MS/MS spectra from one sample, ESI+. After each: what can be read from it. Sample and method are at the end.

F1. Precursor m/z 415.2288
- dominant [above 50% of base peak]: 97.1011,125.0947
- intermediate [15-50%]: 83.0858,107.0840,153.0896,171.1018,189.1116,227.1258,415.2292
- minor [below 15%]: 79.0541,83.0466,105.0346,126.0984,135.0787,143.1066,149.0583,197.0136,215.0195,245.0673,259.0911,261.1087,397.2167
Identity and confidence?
The ion is C21H35O8+. Confidence 0.94. RT = 4.8 min.
Fragment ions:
- 245.0673 C10H13O7+
- 215.0195 C8H7O7+
- 189.1116 C9H17O4+
- 171.1018 C9H15O3+
- 143.1066 C8H15O2+
- 125.0947 C8H13O+
- 105.0346 C7H5O+
- 97.1011 C7H13+
- 83.0858 C6H11+
- 79.0541 C6H7+

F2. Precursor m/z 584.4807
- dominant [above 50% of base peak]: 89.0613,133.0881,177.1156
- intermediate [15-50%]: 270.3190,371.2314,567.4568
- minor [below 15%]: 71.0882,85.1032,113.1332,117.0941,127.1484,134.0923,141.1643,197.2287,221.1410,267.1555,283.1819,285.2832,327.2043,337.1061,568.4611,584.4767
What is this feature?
The ion is C30H66NO9+. Likely class: Organooxygen compounds. Confidence 1.00. RT = 7.9 min.
Fragment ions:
- 584.4767 precursor
- 371.2314 C16H35O9+
- 327.2043 C14H31O8+
- 285.2832 C18H37O2+
- 270.3190 C18H40N+
- 221.1410 C10H21O5+
- 197.2287 C14H29+
- 141.1643 C10H21+
- 133.0881 C6H13O3+
- 127.1484 C9H19+
- 113.1332 C8H17+
- 89.0613 C4H9O2+
- 85.1032 C6H13+

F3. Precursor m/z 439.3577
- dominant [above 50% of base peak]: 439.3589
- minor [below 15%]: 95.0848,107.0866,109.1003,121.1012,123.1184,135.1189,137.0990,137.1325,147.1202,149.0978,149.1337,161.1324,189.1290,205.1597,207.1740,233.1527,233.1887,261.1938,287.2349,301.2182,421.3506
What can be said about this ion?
Likely formula C30H46O2 ([M+H]+, ion C30H47O2+). Likely class: Prenol lipids. Confidence 0.82. RT = 9.2 min.
Fragment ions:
- 439.3589 precursor
- 421.3506 C30H45O+ loss of H2O
- 301.2182 C20H29O2+
- 287.2349 C20H31O+
- 233.1887 C16H25O+
- 233.1527 C15H21O2+
- 207.1740 C14H23O+
- 205.1597 C14H21O+
- 189.1290 C13H17O+
- 161.1324 C12H17+
- 149.1337 C11H17+
- 149.0978 C10H13O+
- 137.1325 C10H17+
- 135.1189 C10H15+
- 123.1184 C9H15+
- 121.1012 C9H13+
- 109.1003 C8H13+
- 107.0866 C8H11+
- 95.0848 C7H11+

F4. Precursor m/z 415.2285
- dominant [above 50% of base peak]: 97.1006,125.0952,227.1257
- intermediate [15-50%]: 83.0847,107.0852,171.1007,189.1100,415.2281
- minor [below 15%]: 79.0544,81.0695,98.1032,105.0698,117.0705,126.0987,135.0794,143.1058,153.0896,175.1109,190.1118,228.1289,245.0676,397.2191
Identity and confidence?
The ion is C21H35O8+. Confidence 0.96. RT = 4.9 min.
Fragment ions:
- 397.2191 C21H33O7+ loss of H2O
- 171.1007 C9H15O3+
- 143.1058 C8H15O2+
- 135.0794 C9H11O+
- 125.0952 C8H13O+
- 107.0852 C8H11+
- 105.0698 C8H9+
- 97.1006 C7H13+
- 83.0847 C6H11+
- 81.0695 C6H9+
- 79.0544 C6H7+

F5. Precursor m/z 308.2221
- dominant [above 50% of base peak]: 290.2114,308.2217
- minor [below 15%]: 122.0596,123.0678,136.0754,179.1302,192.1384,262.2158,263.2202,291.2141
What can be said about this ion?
Likely formula C18H29NO3 ([M+H]+, ion C18H30NO3+). Likely class: Pyridines and derivatives. Confidence 1.00. RT = 4.2 min.
Fragment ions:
- 308.2217 precursor
- 290.2114 C18H28NO2+ loss of H2O
- 262.2158 C17H28NO+ loss of CH2O2
- 192.1384 C12H18NO+
- 136.0754 C8H10NO+
- 122.0596 C7H8NO+

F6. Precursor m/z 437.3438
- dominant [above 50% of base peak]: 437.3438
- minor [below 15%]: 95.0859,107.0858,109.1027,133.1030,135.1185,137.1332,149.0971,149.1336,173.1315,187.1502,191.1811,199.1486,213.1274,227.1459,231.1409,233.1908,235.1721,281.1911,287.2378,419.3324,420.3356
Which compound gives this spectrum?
Likely formula C30H44O2 ([M+H]+, ion C30H45O2+). Likely class: Prenol lipids. Confidence 0.76. RT = 8.9 min.
Fragment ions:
- 437.3438 precursor
- 419.3324 C30H43O+ loss of H2O
- 287.2378 C20H31O+
- 281.1911 C20H25O+
- 235.1721 C15H23O2+
- 233.1908 C16H25O+
- 231.1409 C15H19O2+
- 227.1459 C16H19O+
- 213.1274 C15H17O+
- 199.1486 C15H19+
- 191.1811 C14H23+
- 187.1502 C14H19+
- 173.1315 C13H17+
- 149.1336 C11H17+
- 149.0971 C10H13O+
- 137.1332 C10H17+
- 135.1185 C10H15+
- 133.1030 C10H13+
- 109.1027 C8H13+
- 107.0858 C8H11+
- 95.0859 C7H11+
Possible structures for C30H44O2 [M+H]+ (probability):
- CC1CCC2(C)CCC3(C)C(=CC(=O)C4C5(C)C=CC(=O)C(C)(C)C5CCC43C)C2C1C (in silico): 0.07
- CC1(C)CCC2(C)CCC3(C)C(=CC(=O)C4C5(C)C=CC(=O)C(C)(C)C5CCC43C)C2C1 (in silico): 0.05
- none of these: 0.88

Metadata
Source: Homo sapiens
Mass spectrometer: maXis
Preparation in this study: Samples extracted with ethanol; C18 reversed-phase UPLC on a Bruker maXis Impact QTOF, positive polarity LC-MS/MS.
Sample metadata: method: C18 RP-UPLC maXis Impact positive mode; material: oral cavity swab; clinical group: healthy late preterm infant
